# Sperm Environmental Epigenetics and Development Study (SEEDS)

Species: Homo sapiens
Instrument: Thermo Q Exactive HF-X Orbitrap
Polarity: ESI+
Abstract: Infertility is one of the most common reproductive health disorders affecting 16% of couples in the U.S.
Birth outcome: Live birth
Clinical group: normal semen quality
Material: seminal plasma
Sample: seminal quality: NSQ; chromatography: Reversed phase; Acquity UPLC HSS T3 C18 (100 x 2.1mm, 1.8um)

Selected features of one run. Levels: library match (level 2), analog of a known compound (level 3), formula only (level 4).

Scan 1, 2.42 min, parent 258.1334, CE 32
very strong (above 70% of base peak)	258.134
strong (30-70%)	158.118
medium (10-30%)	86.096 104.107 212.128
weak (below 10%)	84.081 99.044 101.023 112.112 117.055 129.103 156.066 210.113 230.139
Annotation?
The ion is C12H20NO5+.
Assigned peaks: m/z 84.081 C5H10N+ | m/z 86.096 C5H12N+ | m/z 99.044 C5H7O2+ | m/z 101.023 C4H5O3+ | m/z 104.107 C5H14NO+ | m/z 112.112 C7H14N+ | m/z 117.055 C5H9O3+ | m/z 156.066 C7H10NO3+ | m/z 158.118 C8H16NO2+ | m/z 210.113 C11H16NO3+ | m/z 212.128 C11H18NO3+ | m/z 230.139 C11H20NO4+ | m/z 258.134 precursor

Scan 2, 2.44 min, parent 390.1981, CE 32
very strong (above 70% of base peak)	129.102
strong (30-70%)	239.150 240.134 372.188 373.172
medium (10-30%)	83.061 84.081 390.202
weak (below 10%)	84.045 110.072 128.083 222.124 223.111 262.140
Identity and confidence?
Likely formula C15H27N5O7 ([M+H]+, ion C15H28N5O7+). Class: Polypeptides.
Ranked candidates for C15H27N5O7 [M+H]+: Gln-Lys-Asp, NCCCCC(NC(=O)C(N)CCC(N)=O)C(=O)NC(CC(=O)O)C(=O)O: 0.48 | not listed: 0.52
Assigned peaks: m/z 83.061 C4H7N2+ | m/z 84.045 C4H6NO+ | m/z 84.081 C5H10N+ | m/z 128.083 C5H10N3O+ | m/z 129.102 C6H13N2O+ | m/z 222.124 C11H16N3O2+ | m/z 239.150 C11H19N4O2+ | m/z 240.134 C11H18N3O3+ | m/z 262.140 C10H20N3O5+ | m/z 372.188 C15H26N5O6+ | m/z 373.172 C15H25N4O7+ | m/z 390.202 precursor

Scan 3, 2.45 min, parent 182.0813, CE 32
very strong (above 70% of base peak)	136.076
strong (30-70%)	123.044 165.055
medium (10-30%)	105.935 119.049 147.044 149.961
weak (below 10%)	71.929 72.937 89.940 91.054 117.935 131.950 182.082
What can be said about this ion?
[M+H]+, C9H11NO3, c1(CC(N)C(=O)O)ccc(O)cc1, Tyrosine [level 2].
Assigned peaks: m/z 91.054 C7H7+ | m/z 119.049 C8H7O+ | m/z 123.044 C7H7O2+ | m/z 136.076 C8H10NO+ | m/z 147.044 C9H7O2+ | m/z 165.055 C9H9O3+ | m/z 182.082 precursor

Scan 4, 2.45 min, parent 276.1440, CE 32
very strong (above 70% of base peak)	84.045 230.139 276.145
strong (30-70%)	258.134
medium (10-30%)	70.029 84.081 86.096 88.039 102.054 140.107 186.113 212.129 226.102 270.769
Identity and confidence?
The ion is C12H22NO6+.
Assigned peaks: m/z 70.029 C3H4NO+ | m/z 84.045 C4H6NO+ | m/z 84.081 C5H10N+ | m/z 86.096 C5H12N+ | m/z 88.039 C3H6NO2+ | m/z 102.054 C4H8NO2+ | m/z 140.107 C8H14NO+ | m/z 186.113 C9H16NO3+ | m/z 212.129 C11H18NO3+ | m/z 230.139 C11H20NO4+ | m/z 258.134 C12H20NO5+ | m/z 276.145 precursor

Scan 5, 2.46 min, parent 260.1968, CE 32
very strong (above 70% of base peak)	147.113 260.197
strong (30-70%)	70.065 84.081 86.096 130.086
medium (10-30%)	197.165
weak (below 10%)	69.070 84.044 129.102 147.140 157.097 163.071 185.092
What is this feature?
Likely formula C12H25N3O3 ([M+H]+, ion C12H26N3O3+).
Assigned peaks: m/z 70.065 C4H8N+ | m/z 84.081 C5H10N+ | m/z 86.096 C5H12N+ | m/z 129.102 C6H13N2O+ | m/z 130.086 C6H12NO2+ | m/z 147.113 C6H15N2O2+ | m/z 157.097 C7H13N2O2+ | m/z 197.165 C11H21N2O+ | m/z 260.197 precursor

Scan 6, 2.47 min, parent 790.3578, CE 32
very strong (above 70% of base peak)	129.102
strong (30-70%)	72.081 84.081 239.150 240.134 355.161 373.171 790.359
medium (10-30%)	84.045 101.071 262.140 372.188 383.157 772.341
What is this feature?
Likely formula C31H51N9O15 ([M+H]+, ion C31H52N9O15+).
Assigned peaks: m/z 72.081 C4H10N+ | m/z 84.045 C4H6NO+ | m/z 84.081 C5H10N+ | m/z 101.071 C4H9N2O+ | m/z 129.102 C6H13N2O+ | m/z 239.150 C11H19N4O2+ | m/z 240.134 C11H18N3O3+ | m/z 790.359 precursor

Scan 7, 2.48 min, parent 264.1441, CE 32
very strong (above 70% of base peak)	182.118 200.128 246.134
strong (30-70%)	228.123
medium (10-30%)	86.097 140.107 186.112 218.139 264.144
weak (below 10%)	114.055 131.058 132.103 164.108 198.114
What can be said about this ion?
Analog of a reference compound (CC(C)CC(NC(C=O)C(O)C(O)C(O)CO)C(=O)O); mass difference -30.0106, -CH2O. Ion C11H22NO6+, neutral C11H21NO6. Treat the relationship as a lead only.
Assigned peaks: m/z 86.097 C5H12N+ | m/z 114.055 C5H8NO2+ | m/z 140.107 C8H14NO+ | m/z 182.118 C10H16NO2+ | m/z 186.112 C9H16NO3+ | m/z 198.114 C10H16NO3+ | m/z 200.128 C10H18NO3+ | m/z 218.139 C10H20NO4+ | m/z 228.123 C11H18NO4+ | m/z 246.134 C11H20NO5+ | m/z 264.144 precursor

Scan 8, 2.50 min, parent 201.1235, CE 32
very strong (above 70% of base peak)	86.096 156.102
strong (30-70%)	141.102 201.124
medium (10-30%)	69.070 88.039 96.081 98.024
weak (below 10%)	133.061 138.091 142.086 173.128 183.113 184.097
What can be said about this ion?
Best ion formula, uncertain: C9H17N2O3+.
Assigned peaks: m/z 69.070 C5H9+ | m/z 86.096 C5H12N+ | m/z 88.039 C3H6NO2+ | m/z 96.081 C6H10N+ | m/z 98.024 C4H4NO2+ | m/z 133.061 C4H9N2O3+ | m/z 138.091 C8H12NO+ | m/z 141.102 C7H13N2O+ | m/z 142.086 C7H12NO2+ | m/z 156.102 C8H14NO2+ | m/z 173.128 C8H17N2O2+ | m/z 183.113 C9H15N2O2+ | m/z 184.097 C9H14NO3+ | m/z 201.124 precursor

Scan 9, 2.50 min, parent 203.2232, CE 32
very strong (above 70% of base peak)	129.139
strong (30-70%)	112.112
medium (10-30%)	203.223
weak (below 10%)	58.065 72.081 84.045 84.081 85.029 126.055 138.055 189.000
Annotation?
Putatively Spermine (C10H26N4, [M+H]+): NCCCNCCCCNCCCN.
Assigned peaks: m/z 58.065 C3H8N+ | m/z 72.081 C4H10N+ | m/z 84.081 C5H10N+ | m/z 129.139 C7H17N2+ (piece *CCCCNCCCN) | m/z 203.223 precursor

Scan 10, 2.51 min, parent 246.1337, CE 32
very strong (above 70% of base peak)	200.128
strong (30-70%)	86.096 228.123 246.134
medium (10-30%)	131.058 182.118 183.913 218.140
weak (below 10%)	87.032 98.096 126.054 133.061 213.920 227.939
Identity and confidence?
The ion is C11H20NO5+.
Assigned peaks: m/z 86.096 C5H12N+ | m/z 98.096 C6H12N+ | m/z 126.054 C6H8NO2+ | m/z 182.118 C10H16NO2+ | m/z 200.128 C10H18NO3+ | m/z 228.123 C11H18NO4+ | m/z 246.134 precursor

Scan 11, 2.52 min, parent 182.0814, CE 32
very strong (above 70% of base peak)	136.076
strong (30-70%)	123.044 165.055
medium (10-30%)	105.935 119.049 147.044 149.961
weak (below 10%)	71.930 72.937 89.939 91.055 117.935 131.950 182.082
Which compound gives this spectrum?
C9H11NO3, seen as [M+H]+; assigned to Tyrosine, NC(Cc1ccc(O)cc1)C(=O)O.
Ranked candidates for C9H11NO3 [M+H]+: Tyrosine, NC(Cc1ccc(O)cc1)C(=O)O: 1.00 | not listed: 0.00
Assigned peaks: m/z 91.055 C7H7+ benzyl/tropylium | m/z 119.049 C8H7O+ | m/z 123.044 C7H7O2+ | m/z 136.076 C8H10NO+ tyrosine immonium | m/z 147.044 C9H7O2+ | m/z 165.055 C9H9O3+ | m/z 182.082 precursor

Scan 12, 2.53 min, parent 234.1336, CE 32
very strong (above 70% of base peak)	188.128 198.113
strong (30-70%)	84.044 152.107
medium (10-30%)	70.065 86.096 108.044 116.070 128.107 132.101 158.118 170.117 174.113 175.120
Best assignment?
Likely formula C10H19NO5 ([M+H]+, ion C10H20NO5+). Class: Carboxylic acids and derivatives.
Ranked candidates for C10H19NO5 [M+H]+: O=C(O)CCC(NCCCCCO)C(=O)O (in silico): 0.10 | CC(C)CC(NC(C(=O)O)C(C)O)C(=O)O: 0.06 | not listed: 0.84
Assigned peaks: m/z 70.065 C4H8N+ | m/z 84.044 C4H6NO+ | m/z 86.096 C5H12N+ | m/z 108.044 C6H6NO+ | m/z 116.070 C5H10NO2+ | m/z 128.107 C7H14NO+ | m/z 132.101 C6H14NO2+ | m/z 152.107 C9H14NO+ | m/z 158.118 C8H16NO2+ | m/z 170.117 C9H16NO2+ | m/z 174.113 C8H16NO3+ | m/z 188.128 C9H18NO3+ | m/z 198.113 C10H16NO3+

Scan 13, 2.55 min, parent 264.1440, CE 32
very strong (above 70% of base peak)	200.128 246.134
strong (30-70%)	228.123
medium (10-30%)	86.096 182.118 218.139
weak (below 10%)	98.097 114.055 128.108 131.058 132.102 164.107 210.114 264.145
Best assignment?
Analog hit: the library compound | CC(C)CC(NC(C=O)C(O)C(O)C(O)CO)C(=O)O | [M+H]+ | delta -30.0106 | -CH2O. That gives C11H21NO6 ([M+H]+). The link is tentative.
Assigned peaks: m/z 86.096 C5H12N+ | m/z 98.097 C6H12N+ | m/z 114.055 C5H8NO2+ | m/z 128.108 C7H14NO+ | m/z 132.102 C6H14NO2+ | m/z 164.107 C10H14NO+ | m/z 182.118 C10H16NO2+ | m/z 200.128 C10H18NO3+ | m/z 210.114 C11H16NO3+ | m/z 218.139 C10H20NO4+ | m/z 228.123 C11H18NO4+ | m/z 246.134 C11H20NO5+ | m/z 264.145 precursor

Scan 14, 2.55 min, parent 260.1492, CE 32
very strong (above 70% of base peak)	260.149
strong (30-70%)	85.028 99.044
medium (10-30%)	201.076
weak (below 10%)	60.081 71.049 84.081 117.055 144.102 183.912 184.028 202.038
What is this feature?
Level 3: CAR 5:1;O | C12H21NO5 | [M+H]+.
Assigned peaks: m/z 60.081 C3H10N+ | m/z 84.081 C5H10N+ | m/z 85.028 C4H5O2+ | m/z 99.044 C5H7O2+ | m/z 117.055 C5H9O3+ | m/z 144.102 C7H14NO2+ | m/z 201.076 C9H13O5+ | m/z 260.149 precursor

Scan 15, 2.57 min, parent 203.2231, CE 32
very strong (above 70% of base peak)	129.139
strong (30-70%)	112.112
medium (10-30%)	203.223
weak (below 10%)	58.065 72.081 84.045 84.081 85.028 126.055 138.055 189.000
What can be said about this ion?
Neutral formula C10H26N4 ([M+H]+); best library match Spermine, SMILES C(N)CCNCCCCNCCCN.
Assigned peaks: m/z 58.065 C3H8N+ | m/z 72.081 C4H10N+ | m/z 84.081 C5H10N+ | m/z 129.139 C7H17N2+ (piece *CCCCNCCCN) | m/z 203.223 precursor

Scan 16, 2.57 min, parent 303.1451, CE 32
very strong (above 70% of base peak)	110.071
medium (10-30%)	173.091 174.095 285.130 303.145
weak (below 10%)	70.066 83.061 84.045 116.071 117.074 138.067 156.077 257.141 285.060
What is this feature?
Likely formula C15H18N4O3 ([M+H]+, ion C15H19N4O3+).
Ranked candidates for C15H18N4O3 [M+H]+: Histidinyl-Phenylalanine, NC(Cc1cnc[nH]1)C(=O)NC(Cc1ccccc1)C(=O)O: 0.21 | not listed: 0.79
Assigned peaks: m/z 70.066 C4H8N+ | m/z 84.045 C4H6NO+ | m/z 110.071 C5H8N3+ | m/z 116.071 C5H10NO2+ | m/z 156.077 C6H10N3O2+ | m/z 303.145 precursor

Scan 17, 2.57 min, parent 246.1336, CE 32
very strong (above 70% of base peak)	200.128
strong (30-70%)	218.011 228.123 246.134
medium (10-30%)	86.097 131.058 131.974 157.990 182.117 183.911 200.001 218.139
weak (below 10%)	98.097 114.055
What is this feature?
The ion is C11H20NO5+.
Assigned peaks: m/z 86.097 C5H12N+ | m/z 98.097 C6H12N+ | m/z 114.055 C5H8NO2+ | m/z 182.117 C10H16NO2+ | m/z 200.128 C10H18NO3+ | m/z 218.139 C10H20NO4+ | m/z 228.123 C11H18NO4+ | m/z 246.134 precursor

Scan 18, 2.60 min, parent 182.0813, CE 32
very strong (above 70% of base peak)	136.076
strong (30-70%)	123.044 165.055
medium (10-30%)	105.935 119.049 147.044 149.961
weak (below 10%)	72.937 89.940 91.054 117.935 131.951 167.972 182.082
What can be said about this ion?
C9H11NO3, seen as [M+H]+; assigned to Tyrosine, NC(Cc1ccc(O)cc1)C(=O)O. Class: Carboxylic acids and derivatives.
Ranked candidates for C9H11NO3 [M+H]+: Tyrosine, NC(Cc1ccc(O)cc1)C(=O)O: 1.00 | not listed: 0.00
Assigned peaks: m/z 91.054 C7H7+ benzyl/tropylium | m/z 119.049 C8H7O+ | m/z 123.044 C7H7O2+ | m/z 136.076 C8H10NO+ tyrosine immonium | m/z 147.044 C9H7O2+ | m/z 165.055 C9H9O3+ | m/z 182.082 precursor

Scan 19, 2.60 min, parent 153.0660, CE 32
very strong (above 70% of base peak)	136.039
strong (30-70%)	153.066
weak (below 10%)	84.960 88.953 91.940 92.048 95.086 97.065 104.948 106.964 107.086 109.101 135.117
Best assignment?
The ion is C7H9N2O2+. May be an in-source fragment.
Assigned peaks: m/z 97.065 C6H9O+ | m/z 136.039 C7H6NO2+ | m/z 153.066 precursor

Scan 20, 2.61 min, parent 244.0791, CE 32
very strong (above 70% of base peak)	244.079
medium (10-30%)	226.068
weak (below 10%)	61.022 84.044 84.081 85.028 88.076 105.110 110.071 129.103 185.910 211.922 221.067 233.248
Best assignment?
Likely formula C8H15NO6 ([M+Na]+, ion C8H15NNaO6+). Class: Organooxygen compounds.
Ranked candidates for C8H15NO6 [M+Na]+: N-acetylglucosamine, CC(=O)NC1C(O)OC(CO)C(O)C1O: 0.10 | not listed: 0.90
Assigned peaks: m/z 84.044 C4H6NO+ | m/z 84.081 C5H10N+ | m/z 85.028 C4H5O2+ | m/z 88.076 C4H10NO+ | m/z 226.068 C8H13NNaO5+ | m/z 244.079 precursor

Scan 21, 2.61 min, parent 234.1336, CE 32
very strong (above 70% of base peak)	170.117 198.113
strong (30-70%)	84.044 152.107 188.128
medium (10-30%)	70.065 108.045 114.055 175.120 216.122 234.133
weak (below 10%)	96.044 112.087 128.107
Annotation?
Likely formula C10H19NO5 ([M+H]+, ion C10H20NO5+).
Ranked candidates for C10H19NO5 [M+H]+: O=C(O)CCC(NCCCCCO)C(=O)O (in silico): 0.10 | CC(C)CC(NC(C(=O)O)C(C)O)C(=O)O: 0.06 | not listed: 0.84
Assigned peaks: m/z 70.065 C4H8N+ | m/z 84.044 C4H6NO+ | m/z 96.044 C5H6NO+ | m/z 108.045 C6H6NO+ | m/z 114.055 C5H8NO2+ | m/z 128.107 C7H14NO+ | m/z 152.107 C9H14NO+ | m/z 170.117 C9H16NO2+ | m/z 188.128 C9H18NO3+ | m/z 198.113 C10H16NO3+ | m/z 216.122 C10H18NO4+ | m/z 234.133 precursor

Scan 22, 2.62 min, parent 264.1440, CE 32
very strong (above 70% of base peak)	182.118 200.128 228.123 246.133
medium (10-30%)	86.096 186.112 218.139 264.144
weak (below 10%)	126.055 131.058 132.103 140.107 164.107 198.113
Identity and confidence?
Level 3: related to the [M+H]+ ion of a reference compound, CC(C)CC(NC(C=O)C(O)C(O)C(O)CO)C(=O)O, with -CH2O (-30.0106 Da). So [M+H]+ of C11H21NO6. The scaffold is a hypothesis.
Assigned peaks: m/z 86.096 C5H12N+ | m/z 126.055 C6H8NO2+ | m/z 132.103 C6H14NO2+ | m/z 140.107 C8H14NO+ | m/z 164.107 C10H14NO+ | m/z 182.118 C10H16NO2+ | m/z 186.112 C9H16NO3+ | m/z 198.113 C10H16NO3+ | m/z 200.128 C10H18NO3+ | m/z 218.139 C10H20NO4+ | m/z 228.123 C11H18NO4+ | m/z 246.133 C11H20NO5+ | m/z 264.144 precursor

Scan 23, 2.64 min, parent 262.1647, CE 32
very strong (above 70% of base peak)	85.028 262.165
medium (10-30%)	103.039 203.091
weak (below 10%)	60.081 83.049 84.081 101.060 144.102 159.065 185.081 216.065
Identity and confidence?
Fragments are those of a acylcarnitine. Mass fits CAR 5:0;O, C12H23NO5, as [M+H]+. Only the carbons, unsaturation and extra oxygens of the chain are known.
Assigned peaks: m/z 60.081 C3H10N+ | m/z 85.028 C4H5O2+ | m/z 101.060 C5H9O2+ | m/z 103.039 C4H7O3+ | m/z 144.102 C7H14NO2+ | m/z 159.065 C7H11O4+ | m/z 203.091 C9H15O5+ | m/z 262.165 precursor

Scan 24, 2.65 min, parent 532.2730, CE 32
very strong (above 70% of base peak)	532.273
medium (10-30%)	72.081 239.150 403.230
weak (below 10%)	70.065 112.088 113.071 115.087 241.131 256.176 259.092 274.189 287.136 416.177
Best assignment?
Likely formula C21H37N7O9 ([M+H]+, ion C21H38N7O9+).
Ranked candidates for C21H37N7O9 [M+H]+: CC(C)C(N)C(=O)NC(CCCNC(=N)N)C(=O)NC(CCC(=O)O)C(=O)NC(CCC(=O)O)C(=O)O (in silico): 0.13 | not listed: 0.87
Assigned peaks: m/z 70.065 C4H8N+ | m/z 72.081 C4H10N+ | m/z 112.088 C5H10N3+ | m/z 113.071 C5H9N2O+ | m/z 115.087 C5H11N2O+ | m/z 239.150 C11H19N4O2+ | m/z 241.131 C10H17N4O3+ | m/z 256.176 C11H22N5O2+ | m/z 259.092 C10H15N2O6+ | m/z 403.230 C16H31N6O6+ | m/z 416.177 C16H26N5O8+ | m/z 532.273 precursor

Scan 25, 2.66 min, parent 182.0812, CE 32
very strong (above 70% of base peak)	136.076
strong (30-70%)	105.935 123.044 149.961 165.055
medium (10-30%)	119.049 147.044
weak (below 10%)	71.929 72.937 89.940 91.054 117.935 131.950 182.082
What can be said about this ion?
C9H11NO3, seen as [M+H]+; assigned to Tyrosine, NC(Cc1ccc(O)cc1)C(=O)O.
Ranked candidates for C9H11NO3 [M+H]+: Tyrosine, NC(Cc1ccc(O)cc1)C(=O)O: 1.00 | not listed: 0.00
Assigned peaks: m/z 91.054 C7H7+ benzyl/tropylium | m/z 119.049 C8H7O+ | m/z 123.044 C7H7O2+ | m/z 136.076 C8H10NO+ tyrosine immonium | m/z 147.044 C9H7O2+ | m/z 165.055 C9H9O3+ | m/z 182.082 precursor

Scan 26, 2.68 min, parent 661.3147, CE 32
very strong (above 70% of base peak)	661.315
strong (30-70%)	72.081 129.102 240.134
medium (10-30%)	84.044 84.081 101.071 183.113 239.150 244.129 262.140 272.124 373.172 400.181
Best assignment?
Likely formula C26H44N8O12 ([M+H]+, ion C26H45N8O12+).
Ranked candidates for C26H44N8O12 [M+H]+: CC(C)C(NC(=O)CNC(=O)C(N)CC(=O)O)C(=O)NC(CCC(N)=O)C(=O)NC(CCCCN)C(=O)NC(CC(=O)O)C(=O)O (in silico): 0.11 | not listed: 0.89
Assigned peaks: m/z 72.081 C4H10N+ | m/z 84.044 C4H6NO+ | m/z 84.081 C5H10N+ | m/z 101.071 C4H9N2O+ | m/z 129.102 C6H13N2O+ | m/z 183.113 C9H15N2O2+ | m/z 239.150 C11H19N4O2+ | m/z 240.134 C11H18N3O3+ | m/z 244.129 C10H18N3O4+ | m/z 262.140 C10H20N3O5+ | m/z 272.124 C11H18N3O5+ | m/z 400.181 C15H30NO11+ | m/z 661.315 precursor

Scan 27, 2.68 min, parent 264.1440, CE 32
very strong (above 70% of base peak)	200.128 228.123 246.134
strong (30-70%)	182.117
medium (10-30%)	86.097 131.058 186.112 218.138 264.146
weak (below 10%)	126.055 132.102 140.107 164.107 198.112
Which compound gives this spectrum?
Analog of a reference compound (CC(C)CC(NC(C=O)C(O)C(O)C(O)CO)C(=O)O); mass difference -30.0106, -CH2O. So [M+H]+ of C11H21NO6. The link is tentative.
Assigned peaks: m/z 86.097 C5H12N+ | m/z 126.055 C6H8NO2+ | m/z 132.102 C6H14NO2+ | m/z 140.107 C8H14NO+ | m/z 164.107 C10H14NO+ | m/z 182.117 C10H16NO2+ | m/z 186.112 C9H16NO3+ | m/z 198.112 C10H16NO3+ | m/z 200.128 C10H18NO3+ | m/z 218.138 C10H20NO4+ | m/z 228.123 C11H18NO4+ | m/z 246.134 C11H20NO5+ | m/z 264.146 precursor

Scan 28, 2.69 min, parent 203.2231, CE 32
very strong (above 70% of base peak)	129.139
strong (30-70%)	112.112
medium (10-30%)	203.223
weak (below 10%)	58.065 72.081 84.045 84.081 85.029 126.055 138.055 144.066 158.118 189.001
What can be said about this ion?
Neutral formula C10H26N4 ([M+H]+); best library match Spermine, SMILES NCCCNCCCCNCCCN.
Assigned peaks: m/z 58.065 C3H8N+ | m/z 72.081 C4H10N+ | m/z 84.081 C5H10N+ | m/z 129.139 C7H17N2+ (piece *CCCCNCCCN) | m/z 203.223 precursor

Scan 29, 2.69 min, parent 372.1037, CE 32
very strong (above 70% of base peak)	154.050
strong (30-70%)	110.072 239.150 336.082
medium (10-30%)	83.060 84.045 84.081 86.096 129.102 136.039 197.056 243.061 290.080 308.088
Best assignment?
Best ion formula, uncertain: C14H18N3O9+.
Assigned peaks: m/z 83.060 C4H7N2+ | m/z 84.045 C4H6NO+ | m/z 84.081 C5H10N+ | m/z 86.096 C5H12N+ | m/z 110.072 C5H8N3+ | m/z 129.102 C6H13N2O+ | m/z 136.039 C7H6NO2+ | m/z 154.050 C7H8NO3+ | m/z 197.056 C8H9N2O4+ | m/z 243.061 C9H11N2O6+ | m/z 308.088 C13H14N3O6+ | m/z 336.082 C14H14N3O7+

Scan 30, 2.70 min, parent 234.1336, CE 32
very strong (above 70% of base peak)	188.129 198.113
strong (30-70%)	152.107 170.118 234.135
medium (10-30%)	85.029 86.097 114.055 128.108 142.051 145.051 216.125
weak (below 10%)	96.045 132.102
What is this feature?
Likely formula C10H19NO5 ([M+H]+, ion C10H20NO5+). Class: Carboxylic acids and derivatives.
Ranked candidates for C10H19NO5 [M+H]+: CC(C)CC(NCC(O)CC(=O)O)C(=O)O (in silico): 0.16 | CC(C)CC(NCCC(O)C(=O)O)C(=O)O: 0.11 | not listed: 0.73
Assigned peaks: m/z 85.029 C4H5O2+ | m/z 86.097 C5H12N+ | m/z 96.045 C5H6NO+ | m/z 114.055 C5H8NO2+ | m/z 128.108 C7H14NO+ | m/z 132.102 C6H14NO2+ | m/z 152.107 C9H14NO+ | m/z 170.118 C9H16NO2+ | m/z 188.129 C9H18NO3+ | m/z 198.113 C10H16NO3+ | m/z 234.135 precursor
